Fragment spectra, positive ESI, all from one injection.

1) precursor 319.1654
> 124.0760 | 5 "C7H10NO+"
> 148.0759 | 97 "C9H10NO+"
> 149.0789 | 8
> 166.0864 | 100 "C9H12NO2+"
> 167.0898 | 11
> 194.0817 | 53 "C10H12NO3+"
> 195.0850 | 6
> 231.1495 | 5 "C14H19N2O+ loss of C3H4O3"
> 256.0971 | 6 "C15H14NO3+ loss of C2H9NO"
> 273.1598 | 28 "C16H21N2O2+ loss of CH2O2"
> 274.1632 | 5
> 301.1548 | 14 "C17H21N2O3+ loss of H2O"
ID: Ion C17H23N2O4+, likely [M+H]+ of C17H22N2O4; structure open. (p = 0.96). It comes off at 3.2 min.

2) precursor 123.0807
> 56.9653 | 27
> 70.0129 | 25
> 79.0181 | 100 "C5H3O+ loss of C3H8"
> 81.0701 | 6 "C6H9+ loss of C2H2O"
> 88.0232 | 43
> 100.0244 | 4
> 123.0807 | 88 "precursor"
ID: Ion C8H11O+, likely [M+H]+ of C8H10O; structure open. (p = 0.99). It comes off at 3.4 min.

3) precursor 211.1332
> 81.0701 | 44 "C6H9+"
> 93.0700 | 31 "C7H9+"
> 95.0856 | 43 "C7H11+"
> 107.0857 | 53 "C8H11+"
> 109.1014 | 59 "C8H13+"
> 121.1014 | 59 "C9H13+ loss of C3H6O3"
> 135.1171 | 45 "C10H15+ loss of C2H4O3"
> 137.0965 | 65 "C9H13O+ loss of C3H6O2"
> 147.1171 | 36 "C11H15+ loss of CH2O2 + H2O"
> 149.0600 | 39 "C9H9O2+ loss of C3H10O"
> 149.1327 | 47 "C11H17+ loss of CH2O3"
> 151.1120 | 100 "C10H15O+ loss of C2H4O2"
> 177.1277 | 39
> 195.1384 | 46
ID: The ion is C12H19O3+. (p = 1.00). It comes off at 3.4 min.

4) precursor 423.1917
> 56.0500 | 8 "C3H6N+"
> 86.0602 | 6 "C4H8NO+"
> 100.0758 | 81 "C5H10NO+"
> 180.1021 | 9 "C10H14NO2+"
> 196.0763 | 5 "C13H10NO+"
> 210.0920 | 7 "C14H12NO+"
> 212.0710 | 11 "C13H10NO2+"
> 222.0914 | 16 "C15H12NO+"
> 224.1281 | 28 "C12H18NO3+"
> 238.0862 | 18 "C15H12NO2+"
> 240.1229 | 16 "C12H18NO4+"
> 283.1446 | 10 "C17H19N2O2+"
> 299.1391 | 11 "C17H19N2O3+"
> 423.1916 | 100 "precursor"
ID: The ion is C24H27N2O5+. (p = 1.00). It comes off at 3.4 min.

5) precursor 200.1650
> 67.0546 | 41 "C5H7+"
> 69.0702 | 24 "C5H9+"
> 71.0495 | 28 "C4H7O+"
> 81.0701 | 100 "C6H9+"
> 85.0649 | 61 "C5H9O+"
> 95.0856 | 99 "C7H11+"
> 119.0858 | 17 "C9H11+ loss of C2H11NO2"
> 121.1013 | 17 "C9H13+ loss of C2H9NO2"
> 123.1170 | 24 "C9H15+ loss of C2H7NO2"
> 128.9511 | 18
> 131.9746 | 29
> 147.1171 | 54 "C11H15+ loss of 2 H2O + NH3"
> 165.1276 | 37 "C11H17O+ loss of H2O + NH3"
> 183.1384 | 17 "C11H19O2+ loss of NH3"
ID: The ion is C11H22NO2+. (p = 0.96). It comes off at 3.5 min.

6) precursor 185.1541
> 69.0703 | 18 "C5H9+"
> 81.0701 | 17 "C6H9+"
> 83.0857 | 18 "C6H11+"
> 84.9598 | 77
> 85.0649 | 29 "C5H9O+"
> 107.0857 | 20 "C8H11+ loss of C3H10O2"
> 109.1014 | 26 "C8H13+ loss of C3H8O2"
> 123.1171 | 100 "C9H15+ loss of C2H6O2"
> 127.1121 | 13 "C8H15O+ loss of C3H6O"
> 143.9972 | 13
> 149.1328 | 18 "C11H17+ loss of 2 H2O"
> 162.0075 | 20
> 163.1148 | 15
> 167.1432 | 23 "C11H19O+ loss of H2O"
ID: Ion C11H21O2+, likely [M+H]+ of C11H20O2; structure open. (p = 0.94). It comes off at 3.5 min.
Possible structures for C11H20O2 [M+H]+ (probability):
  undecane-2,9-dione, CCC(=O)CCCCCCC(C)=O: 0.10
  CCC(=O)C1(C)CC(O)CC1(C)C: 0.04
  not listed: 0.86

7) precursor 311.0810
> 92.0495 | 19 "C6H6N+"
> 93.0701 | 13 "C7H9+"
> 101.0600 | 11 "C5H9O2+"
> 108.0445 | 29 "C6H6NO+"
> 109.0650 | 10 "C7H9O+"
> 109.1014 | 15 "C8H13+"
> 123.0419 | 20
> 123.0807 | 14 "C8H11O+"
> 137.0577 | 13 "C6H7N3O+•"
> 156.0116 | 61 "C6H6NO2S+"
> 156.0769 | 77 "C6H10N3O2+"
> 181.0840 | 15 "C8H11N3O2+•"
> 245.1038 | 16 "C12H13N4O2+ loss of H2O2S"
> 311.0810 | 100 "precursor"
ID: [M+H]+ of C12H14N4O4S: Sulfadimethoxine, COc1cc(NS(=O)(=O)c2ccc(N)cc2)nc(OC)n1, or an isomer much like it. (p = 0.93). It comes off at 3.6 min.
Possible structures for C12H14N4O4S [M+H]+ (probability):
  Sulfadimethoxine, COc1cc(NS(=O)(=O)c2ccc(N)cc2)nc(OC)n1: 0.36
  sulphamoprine, COc1cc(OC)nc(NS(=O)(=O)c2ccc(N)cc2)n1: 0.11
  Sulfadoxine, COc1ncnc(NS(=O)(=O)c2ccc(N)cc2)c1OC: 0.09
  not listed: 0.44

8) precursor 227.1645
> 57.0704 | 5 "C4H9+"
> 81.0701 | 6 "C6H9+"
> 90.9767 | 34
> 95.0856 | 6 "C7H11+"
> 107.0857 | 6 "C8H11+"
> 109.1014 | 5 "C8H13+"
> 121.1014 | 10 "C9H13+"
> 123.0807 | 8 "C8H11O+"
> 147.1171 | 10 "C11H15+ loss of C2H8O3"
> 151.1120 | 8 "C10H15O+ loss of C3H8O2"
> 163.1118 | 9 "C11H15O+ loss of C2H8O2"
> 169.0861 | 6 "C9H13O3+ loss of C4H10"
> 209.1540 | 100 "C13H21O2+ loss of H2O"
> 210.1574 | 17
ID: Ion C13H23O3+, likely [M+H]+ of C13H22O3; structure open. (p = 0.98). It comes off at 3.6 min.

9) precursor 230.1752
> 81.0701 | 14 "C6H9+"
> 95.0855 | 14 "C7H11+"
> 109.1015 | 13 "C8H13+"
> 119.0858 | 13 "C9H11+"
> 121.1014 | 40 "C9H13+"
> 137.0965 | 26 "C9H13O+ loss of C3H11NO2"
> 147.1170 | 13 "C11H15+ loss of CH9NO3"
> 149.1328 | 33 "C11H17+ loss of CH7NO3"
> 166.1590 | 13 "C11H20N+ loss of CH2O2 + H2O"
> 177.1277 | 41 "C12H17O+ loss of 2 H2O + NH3"
> 195.1386 | 100 "C12H19O2+ loss of H2O + NH3"
> 196.1418 | 18
> 212.1650 | 41 "C12H22NO2+ loss of H2O"
> 213.1490 | 19 "C12H21O3+ loss of NH3"
ID: The ion is C12H24NO3+. (p = 1.00). It comes off at 3.6 min.

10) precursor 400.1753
> 86.0967 | 5 "C5H12N+"
> 91.8889 | 6
> 100.0394 | 5 "C4H6NO2+"
> 123.0420 | 5
> 129.0552 | 5 "C6H9O3+"
> 181.0657 | 6 "C13H9O+"
> 195.0813 | 7 "C14H11O+"
> 209.0965 | 20 "C15H13O+"
> 221.0961 | 4 "C16H13O+"
> 237.1276 | 11 "C17H17O+"
> 265.1223 | 5 "C18H17O2+"
> 282.1489 | 100 "C18H20NO2+"
> 283.1523 | 20
> 364.1545 | 15 "C22H22NO4+ loss of 2 H2O"
ID: Ion C22H26NO6+, likely [M+H]+ of C22H25NO6; structure open. Likely class: Benzene and substituted derivatives. (p = 0.97). It comes off at 3.7 min.

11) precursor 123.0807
> 56.9653 | 27
> 70.0130 | 30
> 79.0181 | 100 "C5H3O+ loss of C3H8"
> 81.0701 | 13 "C6H9+ loss of C2H2O"
> 88.0233 | 50
> 100.0244 | 4
> 123.0807 | 83 "precursor"
ID: The ion is C8H11O+. May be an in-source fragment. (p = 1.00). It comes off at 3.7 min.

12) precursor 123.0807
> 56.9653 | 27
> 70.0129 | 25
> 79.0181 | 100 "C5H3O+ loss of C3H8"
> 81.0701 | 5 "C6H9+ loss of C2H2O"
> 88.0233 | 45
> 123.0807 | 59 "precursor"
ID: Ion C8H11O+, likely [M+H]+ of C8H10O; structure open. (p = 0.99). It comes off at 3.9 min.

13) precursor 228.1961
> 55.0548 | 16 "C4H7+"
> 67.0546 | 24 "C5H7+"
> 69.0702 | 22 "C5H9+"
> 81.0700 | 43 "C6H9+"
> 83.0857 | 42 "C6H11+"
> 95.0856 | 100 "C7H11+"
> 97.1013 | 26 "C7H13+"
> 109.1014 | 64 "C8H13+"
> 111.0807 | 13 "C7H11O+"
> 119.0858 | 20 "C9H11+"
> 133.1015 | 21 "C10H13+ loss of C3H13NO2"
> 147.1171 | 17 "C11H15+ loss of C2H11NO2"
> 175.1484 | 67 "C13H19+ loss of 2 H2O + NH3"
> 193.1592 | 29 "C13H21O+ loss of H2O + NH3"
ID: The ion is C13H26NO2+. Likely class: Fatty Acyls. (p = 1.00). It comes off at 3.9 min.

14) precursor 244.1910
> 81.0701 | 16 "C6H9+"
> 83.0856 | 11 "C6H11+"
> 93.0700 | 8 "C7H9+"
> 95.0856 | 15 "C7H11+"
> 107.0857 | 11 "C8H11+"
> 109.1014 | 8 "C8H13+"
> 121.1014 | 10 "C9H13+"
> 163.1481 | 18 "C12H19+ loss of CH7NO3"
> 180.1750 | 35 "C12H22N+ loss of CH2O2 + H2O"
> 181.1592 | 8 "C12H21O+ loss of CH5NO2"
> 208.1701 | 14 "C13H22NO+ loss of 2 H2O"
> 209.1535 | 8 "C13H21O2+ loss of H2O + NH3"
> 226.1803 | 100 "C13H24NO2+ loss of H2O"
> 227.1837 | 17
ID: The ion is C13H26NO3+. Likely class: Fatty Acyls. (p = 1.00). It comes off at 4.0 min.

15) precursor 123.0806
> 56.9653 | 22
> 70.0129 | 27
> 79.0181 | 100 "C5H3O+ loss of C3H8"
> 81.0701 | 11 "C6H9+ loss of C2H2O"
> 83.0606 | 5
> 88.0232 | 39
> 96.0445 | 5
> 123.0807 | 68 "precursor"
ID: Ion C8H11O+, likely [M+H]+ of C8H10O; structure open. (p = 0.99). It comes off at 4.1 min.

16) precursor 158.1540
> 57.0704 | 8 "C4H9+"
> 102.0915 | 39 "C5H12NO+ loss of C4H8"
> 103.0948 | 2
> 106.9921 | 2
> 125.0028 | 3
> 158.1541 | 100 "precursor"
ID: Ion C9H20NO+, likely [M+H]+ of C9H19NO; structure open. (p = 0.96). It comes off at 4.1 min.

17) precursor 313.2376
> 57.0704 | 23 "C4H9+"
> 60.0812 | 31
> 67.0546 | 22 "C5H7+"
> 81.0700 | 32 "C6H9+"
> 85.1013 | 98 "C6H13+"
> 93.0700 | 22 "C7H9+"
> 95.0856 | 52 "C7H11+"
> 113.0963 | 100 "C7H13O+"
> 121.1014 | 37 "C9H13+"
> 141.1278 | 22 "C9H17O+"
> 165.1278 | 26 "C11H17O+"
> 183.1384 | 23 "C11H19O2+"
> 277.2162 | 39 "C18H29O2+ loss of 2 H2O"
> 295.2268 | 66 "C18H31O3+ loss of H2O"
ID: The ion is C18H33O4+. (p = 0.99). It comes off at 4.1 min.
Possible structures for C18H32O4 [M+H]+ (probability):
  10,12-dioxooctadecanoic acid, CCCCCCC(=O)CC(=O)CCCCCCCCC(=O)O: 0.13
  not listed: 0.87

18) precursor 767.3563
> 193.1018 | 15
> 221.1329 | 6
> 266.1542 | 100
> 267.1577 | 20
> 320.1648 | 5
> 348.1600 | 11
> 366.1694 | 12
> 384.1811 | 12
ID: Not annotated. It comes off at 4.1 min.

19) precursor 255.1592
> 57.0704 | 11 "C4H9+"
> 95.0857 | 10 "C7H11+"
> 109.1014 | 25 "C8H13+"
> 123.0807 | 8 "C8H11O+"
> 137.0965 | 13 "C9H13O+"
> 139.0758 | 12 "C8H11O2+"
> 149.1328 | 11 "C11H17+"
> 151.1485 | 12 "C11H19+"
> 167.1434 | 8 "C11H19O+ loss of C3H4O3"
> 191.1435 | 10 "C13H19O+ loss of CH2O2 + H2O"
> 195.1386 | 100 "C12H19O2+ loss of C2H4O2"
> 196.1421 | 13
> 237.1488 | 7 "C14H21O3+ loss of H2O"
> 255.1596 | 10 "precursor"
ID: The ion is C14H23O4+. (p = 0.99). It comes off at 4.2 min.

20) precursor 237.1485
> 72.0447 | 17
> 107.0858 | 23 "C8H11+"
> 109.0651 | 15 "C7H9O+"
> 121.1016 | 35 "C9H13+"
> 123.0808 | 64 "C8H11O+"
> 125.0965 | 15 "C8H13O+"
> 135.0808 | 17 "C9H11O+"
> 137.0966 | 25 "C9H13O+"
> 179.1072 | 25 "C11H15O2+ loss of C3H6O"
> 191.1434 | 100 "C13H19O+ loss of CH2O2"
> 192.1470 | 21
> 193.1597 | 16 "C13H21O+ loss of CO2"
> 219.1382 | 24 "C14H19O2+ loss of H2O"
> 237.1486 | 25 "precursor"
ID: Level 4: C14H21O3+. It comes off at 4.2 min.

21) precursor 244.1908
> 81.0700 | 16 "C6H9+"
> 86.0965 | 10 "C5H12N+"
> 95.0857 | 15 "C7H11+"
> 97.1013 | 11 "C7H13+"
> 107.0857 | 13 "C8H11+"
> 121.1015 | 10 "C9H13+"
> 163.1483 | 15 "C12H19+ loss of CH7NO3"
> 169.0861 | 12
> 180.1747 | 27 "C12H22N+ loss of CH2O2 + H2O"
> 181.0973 | 10
> 208.1700 | 15 "C13H22NO+ loss of 2 H2O"
> 209.1542 | 17 "C13H21O2+ loss of H2O + NH3"
> 226.1803 | 100 "C13H24NO2+ loss of H2O"
> 227.1839 | 17
ID: Ion C13H26NO3+, likely [M+H]+ of C13H25NO3; structure open. Likely class: Fatty Acyls. (p = 0.93). It comes off at 4.2 min.
Possible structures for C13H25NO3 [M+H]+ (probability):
  13-amino-13-oxotridecanoic acid, NC(=O)CCCCCCCCCCCC(=O)O (in silico): 0.21
  not listed: 0.79

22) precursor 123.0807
> 56.9653 | 26
> 70.0130 | 31
> 79.0181 | 100 "C5H3O+ loss of C3H8"
> 81.0701 | 4 "C6H9+ loss of C2H2O"
> 88.0233 | 42
> 95.0605 | 4
> 107.0605 | 4
> 123.0807 | 66 "precursor"
ID: The ion is C8H11O+. May be an in-source fragment. (p = 1.00). It comes off at 4.3 min.

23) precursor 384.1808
> 100.0395 | 6 "C4H6NO2+"
> 165.0701 | 5 "C13H9+"
> 167.0856 | 6 "C13H11+"
> 193.1018 | 30 "C15H13+"
> 194.1053 | 5
> 221.1326 | 8 "C17H17+"
> 266.1541 | 100 "C18H20NO+"
> 267.1575 | 22
> 320.1646 | 5 "C21H22NO2+ loss of CH2O2 + H2O"
> 348.1606 | 5 "C22H22NO3+ loss of 2 H2O"
ID: Level 3: C22H25NO5 | [M+H]+ | Sacubitrilat or isomer | CC(CC(Cc1ccc(-c2ccccc2)cc1)NC(=O)CCC(=O)O)C(=O)O. It comes off at 4.3 min.

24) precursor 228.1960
> 55.0548 | 18 "C4H7+"
> 67.0546 | 31 "C5H7+"
> 69.0703 | 25 "C5H9+"
> 81.0701 | 48 "C6H9+"
> 83.0857 | 42 "C6H11+"
> 95.0856 | 100 "C7H11+"
> 97.1013 | 30 "C7H13+"
> 109.1014 | 71 "C8H13+"
> 119.0858 | 19 "C9H11+"
> 133.1015 | 23 "C10H13+ loss of C3H13NO2"
> 147.1172 | 14 "C11H15+ loss of C2H11NO2"
> 175.1485 | 72 "C13H19+ loss of 2 H2O + NH3"
> 193.1593 | 28 "C13H21O+ loss of H2O + NH3"
> 228.1959 | 14 "precursor"
ID: The ion is C13H26NO2+. (p = 1.00). It comes off at 4.3 min.

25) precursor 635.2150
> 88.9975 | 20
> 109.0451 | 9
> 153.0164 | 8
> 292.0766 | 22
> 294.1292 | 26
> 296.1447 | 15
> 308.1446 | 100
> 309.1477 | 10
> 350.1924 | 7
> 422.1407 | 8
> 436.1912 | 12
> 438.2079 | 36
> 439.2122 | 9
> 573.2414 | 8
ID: Unassigned. It comes off at 4.3 min.

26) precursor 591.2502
> 79.0544 | 9 "C6H7+"
> 91.0543 | 8 "C7H7+"
> 109.0450 | 23 "C7H6F+"
> 266.0977 | 9
> 280.1498 | 10 "C19H19FN+"
> 292.0769 | 22
> 294.1290 | 28
> 296.1448 | 13
> 308.1447 | 100
> 309.1479 | 23
> 422.1398 | 10 "C24H21FNO5+"
> 436.1921 | 10
> 438.2078 | 52
> 439.2112 | 14
ID: Ion C33H36FN2O7+, likely [M+H]+ of C33H35FN2O7; structure open. (p = 0.96). It comes off at 4.3 min.

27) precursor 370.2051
> 67.0546 | 20 "C5H7+"
> 81.0701 | 16 "C6H9+"
> 86.0060 | 11 "C3H4NS+"
> 95.0856 | 18 "C7H11+"
> 109.1013 | 12 "C8H13+"
> 116.0708 | 26 "C5H10NO2+"
> 119.0861 | 17 "C9H11+"
> 132.0118 | 100 "C4H6NO2S+"
> 192.0330 | 11 "C6H10NO4S+"
> 264.1784 | 18 "C16H26NS+"
> 310.1837 | 55 "C17H28NO2S+ loss of C2H4O2"
> 311.1870 | 12
> 324.1990 | 21 "C18H30NO2S+ loss of CH2O2"
> 370.2049 | 86 "precursor"
ID: Ion C19H32NO4S+, likely [M+H]+ of C19H31NO4S; structure open. (p = 0.87). It comes off at 4.4 min.

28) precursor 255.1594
> 69.0702 | 18 "C5H9+"
> 81.0700 | 22 "C6H9+"
> 95.0856 | 35 "C7H11+"
> 109.1014 | 31 "C8H13+"
> 119.0858 | 18 "C9H11+"
> 121.1014 | 64 "C9H13+"
> 123.0807 | 40 "C8H11O+"
> 135.1172 | 24 "C10H15+"
> 137.0965 | 100 "C9H13O+"
> 139.1122 | 20 "C9H15O+"
> 159.1170 | 42 "C12H15+ loss of C2H8O4"
> 177.1276 | 23 "C12H17O+ loss of C2H6O3"
> 195.1385 | 29 "C12H19O2+ loss of C2H4O2"
> 197.1178 | 32 "C11H17O3+ loss of C3H6O"
ID: The ion is C14H23O4+. (p = 0.97). It comes off at 4.4 min.

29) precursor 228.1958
> 55.0548 | 15 "C4H7+"
> 67.0547 | 28 "C5H7+"
> 69.0703 | 27 "C5H9+"
> 81.0701 | 41 "C6H9+"
> 83.0857 | 43 "C6H11+"
> 95.0856 | 100 "C7H11+"
> 97.1013 | 30 "C7H13+"
> 109.1014 | 63 "C8H13+"
> 119.0858 | 22 "C9H11+"
> 121.1014 | 17 "C9H13+"
> 133.1016 | 19 "C10H13+ loss of C3H13NO2"
> 175.1485 | 59 "C13H19+ loss of 2 H2O + NH3"
> 177.1645 | 16
> 193.1593 | 23 "C13H21O+ loss of H2O + NH3"
ID: The ion is C13H26NO2+. (p = 1.00). It comes off at 4.5 min.

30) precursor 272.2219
> 69.0703 | 18 "C5H9+"
> 81.0701 | 19 "C6H9+"
> 90.9768 | 21
> 95.0857 | 34 "C7H11+"
> 107.0856 | 25 "C8H11+"
> 109.1014 | 50 "C8H13+"
> 121.1015 | 25 "C9H13+"
> 175.1487 | 21 "C13H19+ loss of C2H11NO3"
> 191.1796 | 42 "C14H23+ loss of CH7NO3"
> 219.1748 | 28 "C15H23O+ loss of 2 H2O + NH3"
> 228.1960 | 21 "C13H26NO2+ loss of C2H4O"
> 237.1851 | 100 "C15H25O2+ loss of H2O + NH3"
> 238.1886 | 21
> 255.1954 | 32 "C15H27O3+ loss of NH3"
ID: The ion is C15H30NO3+. (p = 1.00). It comes off at 4.6 min.

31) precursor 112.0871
> 54.0344 | 5 "C3H4N+ loss of C2H6N2"
> 56.0500 | 17 "C3H6N+ loss of C2H4N2"
> 58.0656 | 5 "C3H8N+ loss of C2H2N2"
> 59.0609 | 6 "C2H7N2+ loss of C3H3N"
> 68.0498 | 5 "C4H6N+ loss of CH4N2"
> 70.0655 | 13 "C4H8N+ loss of CH2N2"
> 71.0607 | 20 "C3H7N2+ loss of C2H3N"
> 72.0811 | 4 "C4H10N+ loss of CN2"
> 81.0450 | 12 "C4H5N2+ loss of CH5N"
> 83.0606 | 4 "C4H7N2+ loss of CH3N"
> 85.0762 | 6 "C4H9N2+ loss of HCN"
> 95.0605 | 19 "C5H7N2+ loss of NH3"
> 96.0809 | 10
> 112.0871 | 100 "precursor"
ID: The ion is C5H10N3+. (p = 1.00). It comes off at 4.9 min.

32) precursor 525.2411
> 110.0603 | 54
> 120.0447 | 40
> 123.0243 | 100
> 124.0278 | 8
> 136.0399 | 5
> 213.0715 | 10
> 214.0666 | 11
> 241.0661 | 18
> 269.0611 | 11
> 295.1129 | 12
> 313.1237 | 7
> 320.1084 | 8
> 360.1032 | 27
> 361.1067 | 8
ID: No confident match or formula. It comes off at 5.1 min.

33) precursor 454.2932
> 57.0704 | 16 "C4H9+"
> 71.0859 | 14 "C5H11+"
> 81.0701 | 6 "C6H9+"
> 83.0858 | 7 "C6H11+"
> 85.1014 | 9 "C6H13+"
> 89.0599 | 6 "C4H9O2+"
> 95.0857 | 8 "C7H11+"
> 109.1014 | 6 "C8H13+"
> 313.2740 | 100 "C19H37O3+"
> 314.2773 | 24
> 383.3313 | 4
ID: Lipid: LPE 16:0 (C21H44NO7P, [M+H]+). It comes off at 5.1 min.
